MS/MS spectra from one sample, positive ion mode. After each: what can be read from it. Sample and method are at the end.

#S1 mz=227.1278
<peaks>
67.055 = 16 C5H7+
79.054 = 17 C6H7+
81.034 = 21 C5H5O+
81.070 = 100 C6H9+
85.028 = 23 C4H5O2+
93.070 = 10 C7H9+
107.049 = 11 C7H7O+
107.086 = 10 C8H11+
109.065 = 21 C7H9O+
111.044 = 17 C6H7O2+
121.101 = 41 C9H13+
127.039 = 20 C6H7O3+
129.055 = 30 C6H9O3+
131.085 = 18 C10H11+
135.117 = 10 C10H15+
145.101 = 27 C11H13+
149.096 = 46 C10H13O+
163.112 = 28 C11H15O+
167.107 = 21 C10H15O2+
173.096 = 17 C12H13O+
191.107 = 28 C12H15O2+
209.117 = 48 C12H17O3+
</peaks>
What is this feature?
The ion is C12H19O4+. RT = 3.4 min

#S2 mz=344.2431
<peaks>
60.081 = 15 C3H10N+
72.081 = 3
81.070 = 10 C6H9+
84.081 = 3
85.029 = 100 C4H5O2+
86.097 = 6 C5H12N+
89.060 = 8
95.086 = 5 C7H11+
121.101 = 4
123.117 = 17 C9H15+
133.086 = 5
144.102 = 4
147.117 = 8 C11H15+
165.128 = 6 C11H17O+
267.159 = 7 C15H23O4+
344.243 = 80 C18H34NO5+ (precursor)
</peaks>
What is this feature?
Lipid: CAR 11:1;O (C18H33NO5, [M+H]+). The places of the oxygens and of any double bond are not determined. RT = 3.2 min

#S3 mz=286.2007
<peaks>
60.081 = 11 C3H10N+
85.028 = 100 C4H5O2+
97.101 = 5 C7H13+
227.128 = 10 C12H19O4+
286.201 = 32 C15H28NO4+ (precursor)
</peaks>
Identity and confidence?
The ion is C15H28NO4+. Class: Fatty Acyls. RT = 3.3 min

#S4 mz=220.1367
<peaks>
55.055 = 14 C4H7+
61.011 = 23 C2H5S+
67.055 = 5 C5H7+
69.034 = 6 C4H5O+
81.070 = 5 C6H9+
83.086 = 21 C6H11+
97.101 = 71 C7H13+
107.086 = 9 C8H11+
115.058 = 7 C6H11S+
125.096 = 100 C8H13O+
143.107 = 26 C8H15O2+
203.110 = 87 C10H19O2S+
204.113 = 4
</peaks>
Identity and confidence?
The ion is C10H22NO2S+. Class: Lactones. RT = 3.2 min

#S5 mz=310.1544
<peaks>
95.060 = 5 C5H7N2+
170.096 = 73 C12H12N+
171.100 = 5
184.112 = 44 C13H14N+
185.115 = 3
210.092 = 3 C14H12NO+
212.107 = 30 C14H14NO+
213.110 = 2
310.154 = 100 C18H20N3O2+ (precursor)
</peaks>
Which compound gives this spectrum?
C18H20N3O2+; most likely C18H19N3O2 as [M+H]+. No structure assigned. Class: Indoles and derivatives. RT = 3.3 min.
Structure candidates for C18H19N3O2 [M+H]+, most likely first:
- Cn1c2c(c3ccccc31)C(=O)C(Cn1ccnc1CO)CC2 (in silico) (15%)
- Cc1n(CC2CCc3c(c4ccccc4n3C)C2=O)cc[n+]1[O-] (10%)
- CC1=NC=C[N+]1([O-])CC1CCc2c(c3ccccc3n2C)C1=O (6%)
- none of these (69%)

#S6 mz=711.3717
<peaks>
70.065 = 74 C4H8N+
72.081 = 6 C4H10N+
84.081 = 7 C5H10N+
86.097 = 26 C5H12N+
110.071 = 4 C5H8N3+
120.081 = 96 C8H10N+
121.084 = 4
129.102 = 10 C6H13N2O+
199.108 = 5 C9H15N2O3+
207.113 = 7 C11H15N2O2+
217.118 = 100 C9H17N2O4+
218.121 = 5
233.165 = 38 C14H21N2O+
261.160 = 24 C15H21N2O2+
330.181 = 26 C18H24N3O3+
348.133 = 5 C20H18N3O3+
348.193 = 10 C18H26N3O4+
364.188 = 7 C18H26N3O5+
449.255 = 5
477.249 = 5
</peaks>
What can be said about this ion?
C36H51N6O9+; most likely C36H50N6O9 as [M+H]+. No structure assigned. Class: Polypeptides. RT = 3.5 min

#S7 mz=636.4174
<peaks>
70.065 = 28
72.081 = 17
73.065 = 62 C4H9O+
84.045 = 8
84.081 = 13
86.097 = 22
87.044 = 14 C4H7O2+
89.060 = 100 C4H9O2+
110.071 = 13
117.091 = 76 C6H13O2+
120.081 = 15
129.102 = 14
133.086 = 55 C6H13O3+
136.076 = 8
161.117 = 19 C8H17O3+
177.112 = 14 C8H17O4+
447.348 = 5
</peaks>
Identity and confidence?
The ion is C28H62NO14+. Class: Organooxygen compounds. RT = 3.5 min

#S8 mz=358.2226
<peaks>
56.050 = 4 C3H6N+
60.081 = 19 C3H10N+
70.065 = 5 C4H8N+
84.081 = 5 C5H10N+
85.029 = 52 C4H5O2+
86.097 = 9 C5H12N+
93.070 = 5 C7H9+
95.086 = 5 C7H11+
105.070 = 4 C8H9+
109.101 = 5 C8H13+
120.081 = 15 C8H10N+
129.102 = 5
133.101 = 63 C10H13+
135.117 = 9 C10H15+
137.096 = 16 C9H13O+
144.102 = 8 C7H14NO2+
151.112 = 44 C10H15O+
161.096 = 17 C11H13O+
179.107 = 51 C11H15O2+
197.118 = 4 C11H17O3+
281.138 = 12 C15H21O5+
358.223 = 100 C18H32NO6+ (precursor)
</peaks>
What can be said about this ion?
acylcarnitine; CAR 11:2;O2; C18H31NO6; [M+H]+. RT = 3.2 min

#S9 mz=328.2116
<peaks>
55.055 = 8 C4H7+
57.034 = 8 C3H5O+
60.081 = 17 C3H10N+
67.055 = 22 C5H7+
70.065 = 5 C4H8N+
79.054 = 11 C6H7+
81.070 = 12 C6H9+
84.081 = 5 C5H10N+
85.029 = 49 C4H5O2+
86.096 = 5 C5H12N+
89.060 = 11
97.101 = 20 C7H13+
107.086 = 29 C8H11+
121.102 = 7 C9H13+
125.096 = 39 C8H13O+
133.086 = 6
144.102 = 6 C7H14NO2+
149.096 = 7 C10H13O+
167.107 = 9 C10H15O2+
225.164 = 5
269.136 = 5
328.212 = 100 C17H30NO5+ (precursor)
</peaks>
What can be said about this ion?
[M+H]+ of CAR 10:2;O, C17H29NO5 (rule-based lipid annotation). The places of the oxygens and of any double bond are not determined. RT = 3.2 min

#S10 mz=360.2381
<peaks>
60.081 = 19 C3H10N+
72.081 = 4 C4H10N+
81.070 = 6 C6H9+
84.081 = 5 C5H10N+
85.029 = 91 C4H5O2+
93.070 = 8 C7H9+
95.086 = 5 C7H11+
107.085 = 6 C8H11+
119.086 = 6 C9H11+
120.081 = 6 C8H10N+
135.117 = 21 C10H15+
144.102 = 5 C7H14NO2+
153.127 = 31 C10H17O+
161.133 = 7 C12H17+
171.138 = 8 C10H19O2+
185.132 = 5 C14H17+
203.143 = 5
217.144 = 27 C11H21O4+
221.153 = 5
255.159 = 17 C14H23O4+
301.164 = 15 C15H25O6+
360.238 = 100 C18H34NO6+ (precursor)
</peaks>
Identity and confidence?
CAR 11:1;O2, C18H33NO6, [M+H]+; acylcarnitine by its class-specific fragments. Only the carbons, unsaturation and extra oxygens of the chain are known. RT = 3.4 min

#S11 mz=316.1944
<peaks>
67.055 = 33 C5H7+
71.050 = 44 C4H7O+
79.054 = 46 C6H7+
81.070 = 57 C6H9+
85.065 = 42 C5H9O+
91.055 = 23 C7H7+
93.070 = 61 C7H9+
95.086 = 44 C7H11+
105.070 = 34 C8H9+
107.086 = 28 C8H11+
119.086 = 63 C9H11+
121.101 = 46 C9H13+
133.101 = 32 C10H13+
147.080 = 25 C10H11O+
147.117 = 23 C11H15+
159.118 = 24 C12H15+
161.133 = 100 C12H17+
175.148 = 40 C13H19+
185.132 = 35 C14H17+
203.143 = 41 C14H19O+
221.154 = 51 C14H21O2+
299.167 = 73 C16H27O3S+
</peaks>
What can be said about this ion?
Best ion formula, uncertain: C16H30NO3S+. RT = 3.7 min

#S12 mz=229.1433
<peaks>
67.055 = 7 C5H7+
69.070 = 5 C5H9+
81.070 = 26 C6H9+
91.054 = 11 C7H7+
93.070 = 5 C7H9+
97.065 = 7 C6H9O+
105.070 = 16 C8H9+
107.086 = 7 C8H11+
119.086 = 16 C9H11+
121.101 = 13 C9H13+
123.117 = 22 C9H15+
133.101 = 8 C10H13+
147.117 = 100 C11H15+
148.120 = 6
157.101 = 19 C12H13+
165.127 = 44 C11H17O+
168.074 = 13
169.122 = 5
175.112 = 25 C12H15O+
193.122 = 11 C12H17O2+
211.132 = 6
229.143 = 85 C12H21O4+ (precursor)
</peaks>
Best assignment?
Tentative: FA 12:2;O2 (C12H20O4, [M+H]+). Only the carbons, unsaturation and extra oxygens of the chain are known. (fatty acid). RT = 3.3 min

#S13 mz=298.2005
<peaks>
60.081 = 10 C3H10N+
81.070 = 3
84.081 = 6 C5H10N+
85.029 = 100 C4H5O2+
109.101 = 22 C8H13+
137.096 = 11 C9H13O+
155.107 = 8 C9H15O2+
171.117 = 4
239.128 = 20 C13H19O4+
279.211 = 4
298.200 = 44 C16H28NO4+ (precursor)
</peaks>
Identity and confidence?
[M+H]+ of CAR 9:2, C16H27NO4 (rule-based lipid annotation). RT = 3.5 min

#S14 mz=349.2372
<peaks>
70.065 = 16
81.070 = 12 C6H9+
84.081 = 19
86.060 = 29
86.097 = 21
105.070 = 11 C8H9+
107.086 = 10 C8H11+
122.027 = 9
129.102 = 14
130.050 = 13
147.117 = 10 C11H15+
157.102 = 13 C12H13+
159.117 = 9 C12H15+
161.097 = 15 C11H13O+
253.195 = 39 C19H25+
271.206 = 62 C19H27O+
277.195 = 13 C21H25+
295.203 = 15
313.215 = 21 C21H29O2+
331.226 = 100 C21H31O3+
332.230 = 11
349.241 = 10 C21H33O4+ (precursor)
</peaks>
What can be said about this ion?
Best formula C21H32O4 as [M+H]+; not identified further. RT = 3.5 min

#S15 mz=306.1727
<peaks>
61.011 = 10 C2H5S+
81.070 = 12 C6H9+
84.081 = 8 C5H10N+
105.070 = 9 C8H9+
119.086 = 10 C9H11+
123.117 = 13 C9H15+
147.117 = 82 C11H15+
149.024 = 9
157.102 = 12 C12H13+
165.127 = 43 C11H17O+
175.112 = 27 C12H15O+
183.084 = 8
183.138 = 8 C11H19O2+
193.122 = 55 C12H17O2+
201.094 = 23 C10H17O2S+
211.133 = 18 C12H19O3+
225.095 = 11 C12H17O2S+
229.125 = 9 C12H21O2S+
229.144 = 67 C12H21O4+
243.105 = 35 C12H19O3S+
289.146 = 100 C14H25O4S+
306.174 = 14 C14H28NO4S+ (precursor)
</peaks>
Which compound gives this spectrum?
Level 4: C14H28NO4S+. RT = 3.4 min

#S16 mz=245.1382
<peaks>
67.055 = 10 C5H7+
79.054 = 11 C6H7+
81.070 = 18 C6H9+
93.070 = 8 C7H9+
107.049 = 10 C7H7O+
107.086 = 22 C8H11+
111.044 = 9 C6H7O2+
119.086 = 7 C9H11+
121.101 = 97 C9H13+
127.039 = 10 C6H7O3+
129.055 = 29 C6H9O3+
131.086 = 25 C10H11+
145.101 = 20 C11H13+
149.096 = 60 C10H13O+
163.112 = 20 C11H15O+
167.107 = 100 C10H15O2+
168.110 = 7
173.096 = 16 C12H13O+
185.117 = 44 C10H17O3+
191.107 = 46 C12H15O2+
209.117 = 60 C12H17O3+
227.128 = 52 C12H19O4+
</peaks>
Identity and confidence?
The ion is C12H21O5+. RT = 3.4 min

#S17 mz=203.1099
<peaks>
55.018 = 3
55.055 = 40 C4H7+
61.011 = 31 C2H5S+
67.055 = 9 C5H7+
69.034 = 9 C4H5O+
69.070 = 7 C5H9+
73.029 = 4 C3H5O2+
79.054 = 7 C6H7+
81.070 = 10 C6H9+
83.049 = 3
83.086 = 40 C6H11+
97.101 = 100 C7H13+
98.105 = 4
107.086 = 15 C8H11+
115.058 = 7 C6H11S+
125.096 = 63 C8H13O+
143.107 = 9 C8H15O2+
203.110 = 4 C10H19O2S+ (precursor)
</peaks>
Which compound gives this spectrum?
The ion is C10H19O2S+. RT = 3.2 min

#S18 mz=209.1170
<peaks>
67.055 = 34 C5H7+
79.054 = 33 C6H7+
81.070 = 22 C6H9+
84.960 = 33
85.029 = 29 C4H5O2+
91.054 = 22 C7H7+
93.070 = 26 C7H9+
95.049 = 27 C6H7O+
105.070 = 18 C8H9+
107.049 = 46 C7H7O+
107.085 = 17 C8H11+
119.086 = 21 C9H11+
121.101 = 38 C9H13+
131.086 = 50 C10H11+
135.117 = 31 C10H15+
145.101 = 87 C11H13+
149.096 = 58 C10H13O+
155.086 = 20 C12H11+
163.112 = 69 C11H15O+
173.096 = 69 C12H13O+
191.107 = 100 C12H15O2+
209.117 = 44 C12H17O3+ (precursor)
</peaks>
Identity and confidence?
The ion is C12H17O3+. Possibly an in-source product of S16. RT = 3.3 min

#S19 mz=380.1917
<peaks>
67.055 = 5 C5H7+
70.065 = 11
72.081 = 3
84.081 = 7
86.097 = 14
109.101 = 69 C8H13+
110.071 = 3
120.081 = 3
127.112 = 100 C8H15O+
128.116 = 4
129.103 = 5
133.101 = 5 C10H13+
151.112 = 6 C10H15O+
169.122 = 9 C10H17O2+
187.133 = 49 C10H19O3+
188.137 = 3
</peaks>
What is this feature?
C16H30NO9+; most likely C16H26O9 as [M+NH4]+. No structure assigned. RT = 3.5 min

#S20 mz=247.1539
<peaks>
67.055 = 11 C5H7+
81.070 = 20 C6H9+
105.070 = 12 C8H9+
119.086 = 11 C9H11+
121.101 = 31 C9H13+
122.105 = 43
123.117 = 17 C9H15+
132.089 = 14
146.104 = 16
147.117 = 72 C11H15+
150.100 = 26
157.101 = 12 C12H13+
164.115 = 13
165.128 = 34 C11H17O+
168.110 = 48
175.113 = 20 C12H15O+
186.120 = 20
192.110 = 37
193.124 = 14
210.121 = 34
228.131 = 30
229.144 = 100 C12H21O4+
</peaks>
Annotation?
C12H23O5+; most likely C12H22O5 as [M+H]+. No structure assigned. RT = 3.4 min

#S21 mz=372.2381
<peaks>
60.081 = 29 C3H10N+
67.055 = 3 C5H7+
69.070 = 4 C5H9+
81.070 = 7 C6H9+
85.029 = 74 C4H5O2+
91.054 = 8 C7H7+
95.049 = 4 C6H7O+
97.065 = 9 C6H9O+
105.070 = 5 C8H9+
119.086 = 9 C9H11+
129.070 = 3 C10H9+
133.101 = 8 C10H13+
144.102 = 9 C7H14NO2+
147.117 = 56 C11H15+
157.101 = 23 C12H13+
165.128 = 15 C11H17O+
175.112 = 41 C12H15O+
193.122 = 39 C12H17O2+
211.133 = 6 C12H19O3+
229.144 = 5 C12H21O4+
295.153 = 6 C16H23O5+
372.238 = 100 C19H34NO6+ (precursor)
</peaks>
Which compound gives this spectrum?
CAR 12:2;O2, C19H33NO6, [M+H]+; acylcarnitine by its class-specific fragments. RT = 3.6 min

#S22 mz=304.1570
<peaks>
81.070 = 11 C6H9+
107.049 = 20 C7H7O+
121.101 = 18 C9H13+
131.086 = 22 C10H11+
135.117 = 10 C10H15+
145.101 = 43 C11H13+
149.096 = 16 C10H13O+
163.112 = 39 C11H15O+
173.096 = 30 C12H13O+
181.068 = 21
181.122 = 10 C11H17O2+
191.107 = 100 C12H15O2+
199.079 = 12 C10H15O2S+
205.068 = 10 C12H13OS+
209.117 = 50 C12H17O3+
223.079 = 33 C12H15O2S+
227.128 = 26 C12H19O4+
241.089 = 24 C12H17O3S+
259.100 = 9 C12H19O4S+
269.120 = 9 C14H21O3S+
287.131 = 81 C14H23O4S+
304.157 = 17 C14H26NO4S+ (precursor)
</peaks>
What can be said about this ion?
The ion is best explained as C14H26NO4S+. RT = 3.2 min

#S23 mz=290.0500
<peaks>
57.070 = 4 C4H9+
60.081 = 5
85.029 = 56
86.032 = 19
90.977 = 3
107.049 = 4
145.065 = 4
158.976 = 19 C7H5Cl2+
202.077 = 4
230.147 = 7
238.055 = 100 C16H11Cl+•
239.058 = 4
273.023 = 59 C16H11Cl2+
</peaks>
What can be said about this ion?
The ion is C16H14Cl2N+. RT = 3.7 min

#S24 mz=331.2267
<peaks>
60.081 = 6
81.070 = 11 C6H9+
85.029 = 33 C4H5O2+
93.070 = 8 C7H9+
95.086 = 7 C7H11+
105.070 = 7 C8H9+
107.086 = 9 C8H11+
119.086 = 7 C9H11+
123.117 = 7 C9H15+
147.117 = 8 C11H15+
149.133 = 11 C11H17+
159.117 = 6 C12H15+
161.096 = 13 C11H13O+
175.112 = 10 C12H15O+
189.128 = 7 C13H17O+
253.195 = 36 C19H25+
271.206 = 43 C19H27O+
283.205 = 9 C20H27O+
291.117 = 18
295.205 = 15 C21H27O+
313.216 = 19 C21H29O2+
331.227 = 100 C21H31O3+ (precursor)
</peaks>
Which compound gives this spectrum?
The ion is C21H31O3+. RT = 3.7 min

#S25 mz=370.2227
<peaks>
60.081 = 28 C3H10N+
67.055 = 5 C5H7+
79.054 = 5 C6H7+
85.029 = 79 C4H5O2+
91.054 = 5 C7H7+
95.049 = 6 C6H7O+
97.065 = 7 C6H9O+
107.049 = 19 C7H7O+
113.060 = 4 C6H9O2+
121.101 = 6 C9H13+
131.085 = 11 C10H11+
144.102 = 10 C7H14NO2+
145.101 = 26 C11H13+
149.096 = 7 C10H13O+
155.086 = 12 C12H11+
163.112 = 11 C11H15O+
173.096 = 29 C12H13O+
191.107 = 60 C12H15O2+
192.110 = 4
209.117 = 4 C12H17O3+
293.138 = 7 C16H21O5+
370.223 = 100 C19H32NO6+ (precursor)
</peaks>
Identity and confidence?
Level 3: CAR 12:3;O2 | C19H31NO6 | [M+H]+. The places of the oxygens and of any double bond are not determined. RT = 3.4 min

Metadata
Species: Homo sapiens
MS platform: Q Exactive
Preparation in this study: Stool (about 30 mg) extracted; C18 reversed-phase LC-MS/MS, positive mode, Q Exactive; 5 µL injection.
Run details: material: feces; method: C18 reversed-phase, positive mode, Q Exactive; clinical group: inflammatory bowel disease
Study: SEED - Hyperbaric
